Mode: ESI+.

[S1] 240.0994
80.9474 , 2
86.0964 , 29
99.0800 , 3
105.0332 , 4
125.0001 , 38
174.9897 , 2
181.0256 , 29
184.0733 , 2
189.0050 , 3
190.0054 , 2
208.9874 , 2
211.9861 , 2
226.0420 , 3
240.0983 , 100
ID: Composition C8H19NO5P+; not identified further. Likely class: Organic phosphoric acids and derivatives. Estimated probability 1.00. Retention 16.1 min. Collision energy 32.
Annotated peaks: 86.0964: C5H12N+ | 99.0800: C6H11O+ | 105.0332: C7H5O+ | 125.0001: C2H6O4P+ | 181.0256: C5H10O5P+ loss of C3H9N | 184.0733: C5H15NO4P+ loss of C3H4O | 240.0983: C8H19NO5P+ (precursor)

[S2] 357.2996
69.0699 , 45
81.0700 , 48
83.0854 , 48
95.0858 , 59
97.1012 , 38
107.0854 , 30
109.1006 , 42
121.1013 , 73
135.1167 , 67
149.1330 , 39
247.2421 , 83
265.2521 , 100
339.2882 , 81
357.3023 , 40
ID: Lipid MG 18:1 (C21H40O4, [M+H]+); chains and positions are not fixed. Estimated probability 0.96. Retention 16.2 min. Collision energy 32.
Annotated peaks: 69.0699: C5H9+ | 81.0700: C6H9+ | 83.0854: C6H11+ | 95.0858: C7H11+ | 97.1012: C7H13+ | 107.0854: C8H11+ | 109.1006: C8H13+ | 121.1013: C9H13+ | 135.1167: C10H15+ | 149.1330: C11H17+ | 247.2421: C18H31+ | 265.2521: C18H33O+ loss of C3H8O3 | 357.3023: C21H41O4+ (precursor)

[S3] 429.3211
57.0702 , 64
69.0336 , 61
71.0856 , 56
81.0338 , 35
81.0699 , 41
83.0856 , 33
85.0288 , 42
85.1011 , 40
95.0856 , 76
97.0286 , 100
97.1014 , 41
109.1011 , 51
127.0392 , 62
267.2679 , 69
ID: Composition C24H45O6+; not identified further. Estimated probability 0.99. Retention 16.3 min. Collision energy 32.
Annotated peaks: 57.0702: C4H9+ | 69.0336: C4H5O+ | 71.0856: C5H11+ | 81.0338: C5H5O+ | 81.0699: C6H9+ | 83.0856: C6H11+ | 85.0288: C4H5O2+ | 85.1011: C6H13+ | 95.0856: C7H11+ | 97.0286: C5H5O2+ | 97.1014: C7H13+ | 109.1011: C8H13+ | 127.0392: C6H7O3+ | 267.2679: C18H35O+

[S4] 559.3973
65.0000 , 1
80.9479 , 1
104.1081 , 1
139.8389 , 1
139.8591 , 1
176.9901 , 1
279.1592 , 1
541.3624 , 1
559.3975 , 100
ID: Not annotated. Retention 16.4 min. Collision energy 32.

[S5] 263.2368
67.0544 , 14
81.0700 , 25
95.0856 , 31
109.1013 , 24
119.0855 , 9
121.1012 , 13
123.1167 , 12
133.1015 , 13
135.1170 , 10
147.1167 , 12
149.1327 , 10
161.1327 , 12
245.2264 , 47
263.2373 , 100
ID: Composition C18H31O+; not identified further. Likely class: Fatty Acyls. Estimated probability 1.00. Retention 16.3 min. Collision energy 32.
Annotated peaks: 67.0544: C5H7+ | 81.0700: C6H9+ | 95.0856: C7H11+ | 109.1013: C8H13+ | 119.0855: C9H11+ | 121.1012: C9H13+ | 123.1167: C9H15+ | 133.1015: C10H13+ | 135.1170: C10H15+ | 147.1167: C11H15+ | 149.1327: C11H17+ | 161.1327: C12H17+ | 245.2264: C18H29+ loss of H2O | 263.2373: C18H31O+ (precursor)

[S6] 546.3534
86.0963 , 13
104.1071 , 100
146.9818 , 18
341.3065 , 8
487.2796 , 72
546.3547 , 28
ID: C26H54NO7P, seen as [M+Na]+: LPC 18:0. (lysophosphatidylcholine). Retention 16.3 min. Collision energy 32.
Annotated peaks: 86.0963: C5H12N+ | 104.1071: C5H14NO+ | 146.9818: C2H5NaO4P+ | 487.2796: C23H45NaO7P+ loss of C3H9N | 546.3547: C26H54NNaO7P+ (precursor)

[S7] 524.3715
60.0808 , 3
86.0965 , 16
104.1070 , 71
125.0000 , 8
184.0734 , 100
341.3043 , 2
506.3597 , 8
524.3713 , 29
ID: Fragments are those of a lysophosphatidylcholine. Mass fits LPC 18:0, C26H54NO7P, as [M+H]+. Retention 16.3 min. Collision energy 32.
Annotated peaks: 86.0965: C5H12N+ | 104.1070: C5H14NO+ | 125.0000: C2H6O4P+ | 184.0734: C5H15NO4P+ | 506.3597: C26H53NO6P+ loss of H2O | 524.3713: C26H55NO7P+ (precursor)

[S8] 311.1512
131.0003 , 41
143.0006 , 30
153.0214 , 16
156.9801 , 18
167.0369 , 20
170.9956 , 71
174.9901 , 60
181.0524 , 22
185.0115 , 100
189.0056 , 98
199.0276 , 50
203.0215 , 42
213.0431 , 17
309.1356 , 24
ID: No confident match or formula. Retention 16.1 min. Collision energy 32.

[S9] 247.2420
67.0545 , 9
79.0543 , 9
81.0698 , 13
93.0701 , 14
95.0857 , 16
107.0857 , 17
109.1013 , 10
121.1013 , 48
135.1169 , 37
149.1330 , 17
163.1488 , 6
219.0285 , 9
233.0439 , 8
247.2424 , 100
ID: Composition C18H31+; not identified further. Estimated probability 1.00. Retention 16.4 min. Collision energy 32.
Annotated peaks: 67.0545: C5H7+ | 79.0543: C6H7+ | 81.0698: C6H9+ | 93.0701: C7H9+ | 95.0857: C7H11+ | 107.0857: C8H11+ | 109.1013: C8H13+ | 121.1013: C9H13+ | 135.1169: C10H15+ | 149.1330: C11H17+ loss of C7H14 | 163.1488: C12H19+ loss of C6H12 | 247.2424: C18H31+ (precursor)

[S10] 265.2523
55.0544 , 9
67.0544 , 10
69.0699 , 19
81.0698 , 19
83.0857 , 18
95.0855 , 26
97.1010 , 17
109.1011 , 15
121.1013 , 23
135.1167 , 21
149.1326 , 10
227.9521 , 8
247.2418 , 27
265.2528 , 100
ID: Composition C18H33O+; not identified further. Likely class: Fatty Acyls. Estimated probability 1.00. Retention 16.2 min. Collision energy 32.
Annotated peaks: 55.0544: C4H7+ | 67.0544: C5H7+ | 69.0699: C5H9+ | 81.0698: C6H9+ | 83.0857: C6H11+ | 95.0855: C7H11+ | 97.1010: C7H13+ | 109.1011: C8H13+ | 121.1013: C9H13+ | 135.1167: C10H15+ | 149.1326: C11H17+ | 247.2418: C18H31+ loss of H2O | 265.2528: C18H33O+ (precursor)

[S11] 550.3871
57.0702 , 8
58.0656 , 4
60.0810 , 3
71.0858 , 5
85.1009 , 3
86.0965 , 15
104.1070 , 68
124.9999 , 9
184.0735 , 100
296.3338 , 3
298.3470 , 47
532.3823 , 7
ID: Composition C28H57NO7P+; not identified further. Estimated probability 1.00. Retention 16.4 min. Collision energy 32.
Annotated peaks: 57.0702: C4H9+ | 71.0858: C5H11+ | 86.0965: C5H12N+ | 104.1070: C5H14NO+ | 124.9999: C2H6O4P+ | 184.0735: C5H15NO4P+ | 298.3470: C20H44N+

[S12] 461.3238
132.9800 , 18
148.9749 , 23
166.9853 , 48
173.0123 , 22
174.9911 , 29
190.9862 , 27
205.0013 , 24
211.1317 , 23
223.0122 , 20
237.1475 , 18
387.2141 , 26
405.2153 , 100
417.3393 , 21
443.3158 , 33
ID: Not annotated. Retention 16.2 min. Collision energy 32.

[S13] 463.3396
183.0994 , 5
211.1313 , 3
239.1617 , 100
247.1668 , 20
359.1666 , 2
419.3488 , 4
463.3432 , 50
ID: No confident match or formula. Retention 16.5 min. Collision energy 32.

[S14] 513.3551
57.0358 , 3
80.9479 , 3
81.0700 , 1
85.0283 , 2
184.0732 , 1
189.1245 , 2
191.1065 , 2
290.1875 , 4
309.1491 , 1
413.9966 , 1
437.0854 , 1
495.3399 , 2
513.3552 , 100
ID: Composition C30H50NaO5+; not identified further. Another ion of the same compound would help confirm this. Estimated probability 0.92. Retention 16.1 min. Collision energy 32.
Annotated peaks: 81.0700: C6H9+ | 85.0283: C4H5O2+ | 184.0732: C9H12O4+• | 189.1245: C11H18NaO+ | 191.1065: C12H15O2+ | 290.1875: C18H26O3+• | 513.3552: C30H50NaO5+ (precursor)

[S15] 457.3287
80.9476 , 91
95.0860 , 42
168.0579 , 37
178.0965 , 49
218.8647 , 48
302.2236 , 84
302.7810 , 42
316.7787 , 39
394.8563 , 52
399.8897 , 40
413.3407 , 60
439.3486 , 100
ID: No confident match or formula. Retention 16.5 min. Collision energy 32.

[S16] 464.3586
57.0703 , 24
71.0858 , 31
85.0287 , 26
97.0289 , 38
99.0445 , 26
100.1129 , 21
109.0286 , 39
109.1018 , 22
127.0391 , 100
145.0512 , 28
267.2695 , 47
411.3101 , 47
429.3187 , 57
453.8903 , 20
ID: Composition C24H50NO7+; not identified further. Estimated probability 0.99. Retention 16.4 min. Collision energy 32.
Annotated peaks: 57.0703: C4H9+ | 71.0858: C5H11+ | 85.0287: C4H5O2+ | 97.0289: C5H5O2+ | 99.0445: C5H7O2+ | 109.0286: C6H5O2+ | 109.1018: C8H13+ | 127.0391: C6H7O3+ | 411.3101: C24H43O5+ loss of 2 H2O + NH3

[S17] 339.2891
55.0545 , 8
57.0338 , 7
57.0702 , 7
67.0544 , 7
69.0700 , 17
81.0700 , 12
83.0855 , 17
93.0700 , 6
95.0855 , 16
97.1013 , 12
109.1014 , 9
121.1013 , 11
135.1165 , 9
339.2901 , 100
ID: Composition C21H39O3+; not identified further. Likely class: Glycerolipids. Estimated probability 1.00. Retention 16.2 min. Collision energy 32.
Annotated peaks: 55.0545: C4H7+ | 57.0338: C3H5O+ | 57.0702: C4H9+ | 67.0544: C5H7+ | 69.0700: C5H9+ | 81.0700: C6H9+ | 83.0855: C6H11+ | 93.0700: C7H9+ | 95.0855: C7H11+ | 97.1013: C7H13+ | 109.1014: C8H13+ | 121.1013: C9H13+ | 135.1165: C10H15+ | 339.2901: C21H39O3+ (precursor)

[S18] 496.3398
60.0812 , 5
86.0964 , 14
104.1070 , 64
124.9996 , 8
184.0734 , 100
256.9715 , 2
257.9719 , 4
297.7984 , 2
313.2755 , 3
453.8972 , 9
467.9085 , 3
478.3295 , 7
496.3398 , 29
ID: lysophosphatidylcholine; LPC 16:0; C24H50NO7P; [M+H]+. Retention 16.1 min. Collision energy 32.
Annotated peaks: 60.0812: C3H10N+ | 86.0964: C5H12N+ | 104.1070: C5H14NO+ | 124.9996: C2H6O4P+ | 184.0734: C5H15NO4P+ | 478.3295: C24H49NO6P+ loss of H2O | 496.3398: C24H51NO7P+ (precursor)

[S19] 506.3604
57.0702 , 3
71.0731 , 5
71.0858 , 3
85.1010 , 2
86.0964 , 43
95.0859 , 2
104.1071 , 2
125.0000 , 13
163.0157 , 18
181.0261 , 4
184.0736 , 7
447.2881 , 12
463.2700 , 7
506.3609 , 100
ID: Composition C26H53NO6P+; not identified further. Estimated probability 1.00. Retention 16.3 min. Collision energy 32.
Annotated peaks: 57.0702: C4H9+ | 71.0858: C5H11+ | 85.1010: C6H13+ | 86.0964: C5H12N+ | 95.0859: C7H11+ | 104.1071: C5H14NO+ | 125.0000: C2H6O4P+ | 163.0157: C5H8O4P+ | 181.0261: C5H10O5P+ | 184.0736: C5H15NO4P+ | 447.2881: C23H44O6P+ loss of C3H9N | 506.3609: C26H53NO6P+ (precursor)

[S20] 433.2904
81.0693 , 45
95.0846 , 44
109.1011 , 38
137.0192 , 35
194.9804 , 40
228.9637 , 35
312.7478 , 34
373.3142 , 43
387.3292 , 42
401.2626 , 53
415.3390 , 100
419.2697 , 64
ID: Unassigned. Retention 16.3 min. Collision energy 32.

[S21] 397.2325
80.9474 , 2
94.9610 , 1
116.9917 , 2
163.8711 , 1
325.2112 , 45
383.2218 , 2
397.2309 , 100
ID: No annotation. Retention 16.5 min. Collision energy 32.

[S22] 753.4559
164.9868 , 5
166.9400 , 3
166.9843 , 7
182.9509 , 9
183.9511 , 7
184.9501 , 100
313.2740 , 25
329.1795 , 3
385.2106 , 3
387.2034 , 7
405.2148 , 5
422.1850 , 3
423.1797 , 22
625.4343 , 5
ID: Unassigned. Retention 16.2 min. Collision energy 32.

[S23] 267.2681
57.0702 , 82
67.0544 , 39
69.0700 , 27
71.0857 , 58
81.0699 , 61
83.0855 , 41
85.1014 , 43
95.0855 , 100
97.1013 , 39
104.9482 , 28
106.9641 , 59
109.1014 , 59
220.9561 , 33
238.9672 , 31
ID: Composition C18H35O+; not identified further. Likely class: Fatty Acyls. Estimated probability 1.00. Retention 16.3 min. Collision energy 32.
Annotated peaks: 57.0702: C4H9+ | 67.0544: C5H7+ | 69.0700: C5H9+ | 71.0857: C5H11+ | 81.0699: C6H9+ | 83.0855: C6H11+ | 85.1014: C6H13+ | 95.0855: C7H11+ | 97.1013: C7H13+ | 109.1014: C8H13+

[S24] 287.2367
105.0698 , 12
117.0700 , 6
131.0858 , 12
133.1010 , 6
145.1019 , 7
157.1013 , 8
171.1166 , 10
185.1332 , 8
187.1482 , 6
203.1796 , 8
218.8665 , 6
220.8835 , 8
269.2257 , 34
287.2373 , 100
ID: Composition C20H31O+; not identified further. Estimated probability 1.00. Retention 16.5 min. Collision energy 32.
Annotated peaks: 105.0698: C8H9+ | 117.0700: C9H9+ | 131.0858: C10H11+ | 133.1010: C10H13+ | 145.1019: C11H13+ | 157.1013: C12H13+ | 171.1166: C13H15+ | 185.1332: C14H17+ | 187.1482: C14H19+ | 203.1796: C15H23+ loss of C5H8O | 269.2257: C20H29+ loss of H2O | 287.2373: C20H31O+ (precursor)

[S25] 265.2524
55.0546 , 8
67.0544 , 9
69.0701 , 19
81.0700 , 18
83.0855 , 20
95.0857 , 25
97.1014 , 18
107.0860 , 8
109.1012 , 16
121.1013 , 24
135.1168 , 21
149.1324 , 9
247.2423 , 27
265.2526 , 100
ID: Composition C18H33O+; not identified further. Likely class: Fatty Acyls. Estimated probability 1.00. Retention 16.4 min. Collision energy 32.
Annotated peaks: 55.0546: C4H7+ | 67.0544: C5H7+ | 69.0701: C5H9+ | 81.0700: C6H9+ | 83.0855: C6H11+ | 95.0857: C7H11+ | 97.1014: C7H13+ | 107.0860: C8H11+ | 109.1012: C8H13+ | 121.1013: C9H13+ | 135.1168: C10H15+ | 149.1324: C11H17+ | 247.2423: C18H31+ loss of H2O | 265.2526: C18H33O+ (precursor)

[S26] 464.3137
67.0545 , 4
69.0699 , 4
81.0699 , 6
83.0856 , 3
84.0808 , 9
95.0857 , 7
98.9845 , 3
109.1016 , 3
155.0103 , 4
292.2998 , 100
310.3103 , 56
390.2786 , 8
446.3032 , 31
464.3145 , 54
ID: Ion C23H47NO6P+, likely [M+H]+ of C23H46NO6P; structure open. Likely class: Glycerophospholipids. Estimated probability 0.98. Retention 16.1 min. Collision energy 32.
Ranked candidates for C23H46NO6P [M+H]+: CCCCCC=CCC=CCCCCCCCCNCCOP(=O)(O)OCC(O)CO (in silico) (0.13) | none of these (0.87)
Annotated peaks: 67.0545: C5H7+ | 69.0699: C5H9+ | 81.0699: C6H9+ | 84.0808: C5H10N+ | 95.0857: C7H11+ | 155.0103: C3H8O5P+ | 292.2998: C20H38N+ | 310.3103: C20H40NO+ | 446.3032: C23H45NO5P+ loss of H2O | 464.3145: C23H47NO6P+ (precursor)

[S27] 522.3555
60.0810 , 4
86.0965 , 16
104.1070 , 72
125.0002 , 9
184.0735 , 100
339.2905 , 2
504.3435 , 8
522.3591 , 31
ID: Lipid: LPC 18:1 (C26H52NO7P, [M+H]+). Retention 16.1 min. Collision energy 32.
Annotated peaks: 60.0810: C3H10N+ | 86.0965: C5H12N+ | 104.1070: C5H14NO+ | 125.0002: C2H6O4P+ | 184.0735: C5H15NO4P+ | 504.3435: C26H51NO6P+ loss of H2O | 522.3591: C26H53NO7P+ (precursor)

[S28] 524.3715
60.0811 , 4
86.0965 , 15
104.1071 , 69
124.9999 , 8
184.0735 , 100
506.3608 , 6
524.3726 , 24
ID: Fragments are those of a lysophosphatidylcholine. Mass fits LPC 18:0, C26H54NO7P, as [M+H]+. Retention 16.4 min. Collision energy 32.
Annotated peaks: 86.0965: C5H12N+ | 104.1071: C5H14NO+ | 124.9999: C2H6O4P+ | 184.0735: C5H15NO4P+ | 506.3608: C26H53NO6P+ loss of H2O | 524.3726: C26H55NO7P+ (precursor)

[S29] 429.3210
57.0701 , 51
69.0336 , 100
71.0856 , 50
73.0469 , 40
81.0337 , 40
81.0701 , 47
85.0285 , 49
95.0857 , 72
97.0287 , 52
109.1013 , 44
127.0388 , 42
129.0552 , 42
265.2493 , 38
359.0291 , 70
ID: Composition C24H45O6+; not identified further. Estimated probability 0.99. Retention 16.2 min. Collision energy 32.
Ranked candidates for C24H44O6 [M+H]+: Stearolac, CCCCCCCCCCCCCCCCCC(=O)OC(C)C(=O)OC(C)C(=O)O (0.27) | none of these (0.73)
Annotated peaks: 57.0701: C4H9+ | 69.0336: C4H5O+ | 71.0856: C5H11+ | 81.0337: C5H5O+ | 81.0701: C6H9+ | 85.0285: C4H5O2+ | 95.0857: C7H11+ | 97.0287: C5H5O2+ | 109.1013: C8H13+ | 127.0388: C6H7O3+ | 129.0552: C6H9O3+

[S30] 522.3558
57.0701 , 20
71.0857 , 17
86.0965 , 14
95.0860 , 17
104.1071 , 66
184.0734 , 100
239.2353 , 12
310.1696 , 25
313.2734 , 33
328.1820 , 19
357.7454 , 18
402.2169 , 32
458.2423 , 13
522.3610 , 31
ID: Composition C26H53NO7P+; not identified further. Likely class: Glycerophospholipids. Estimated probability 0.98. Retention 16.2 min. Collision energy 32.
Annotated peaks: 57.0701: C4H9+ | 71.0857: C5H11+ | 86.0965: C5H12N+ | 95.0860: C7H11+ | 104.1071: C5H14NO+ | 184.0734: C5H15NO4P+ | 313.2734: C19H37O3+ | 522.3610: C26H53NO7P+ (precursor)

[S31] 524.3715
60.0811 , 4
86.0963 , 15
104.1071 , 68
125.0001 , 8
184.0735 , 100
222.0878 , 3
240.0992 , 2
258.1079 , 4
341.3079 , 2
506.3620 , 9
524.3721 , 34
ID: [M+H]+ of LPC 18:0, C26H54NO7P (rule-based lipid annotation). Retention 16.5 min. Collision energy 32.
Annotated peaks: 86.0963: C5H12N+ | 104.1071: C5H14NO+ | 125.0001: C2H6O4P+ | 184.0735: C5H15NO4P+ | 506.3620: C26H53NO6P+ loss of H2O | 524.3721: C26H55NO7P+ (precursor)

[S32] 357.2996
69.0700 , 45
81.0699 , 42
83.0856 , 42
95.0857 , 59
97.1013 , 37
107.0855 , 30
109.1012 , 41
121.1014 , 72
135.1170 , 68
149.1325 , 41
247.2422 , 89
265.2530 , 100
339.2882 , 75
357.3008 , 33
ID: MG 18:1, C21H40O4, [M+H]+ (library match). Class: monoacylglycerol. Retention 16.4 min. Collision energy 32.
Annotated peaks: 69.0700: C5H9+ | 81.0699: C6H9+ | 83.0856: C6H11+ | 95.0857: C7H11+ | 97.1013: C7H13+ | 107.0855: C8H11+ | 109.1012: C8H13+ | 121.1014: C9H13+ | 135.1170: C10H15+ | 149.1325: C11H17+ | 247.2422: C18H31+ | 265.2530: C18H33O+ loss of C3H8O3 | 357.3008: C21H41O4+ (precursor)

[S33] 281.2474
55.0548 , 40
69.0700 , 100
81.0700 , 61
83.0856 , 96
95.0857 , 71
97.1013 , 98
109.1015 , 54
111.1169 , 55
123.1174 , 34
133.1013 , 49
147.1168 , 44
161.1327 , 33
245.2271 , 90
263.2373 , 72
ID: Composition C18H33O2+; not identified further. Likely class: Fatty Acyls. Estimated probability 1.00. Retention 16.3 min. Collision energy 32.
Annotated peaks: 55.0548: C4H7+ | 69.0700: C5H9+ | 81.0700: C6H9+ | 83.0856: C6H11+ | 95.0857: C7H11+ | 97.1013: C7H13+ | 109.1015: C8H13+ | 111.1169: C8H15+ | 123.1174: C9H15+ | 133.1013: C10H13+ | 147.1168: C11H15+ | 245.2271: C18H29+ loss of 2 H2O | 263.2373: C18H31O+ loss of H2O

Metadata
Source: Homo sapiens
Acquired on: Thermo Q Exactive HF-X Orbitrap
Run type: standard
Material: NIST SRM 1950 blood plasma
Sample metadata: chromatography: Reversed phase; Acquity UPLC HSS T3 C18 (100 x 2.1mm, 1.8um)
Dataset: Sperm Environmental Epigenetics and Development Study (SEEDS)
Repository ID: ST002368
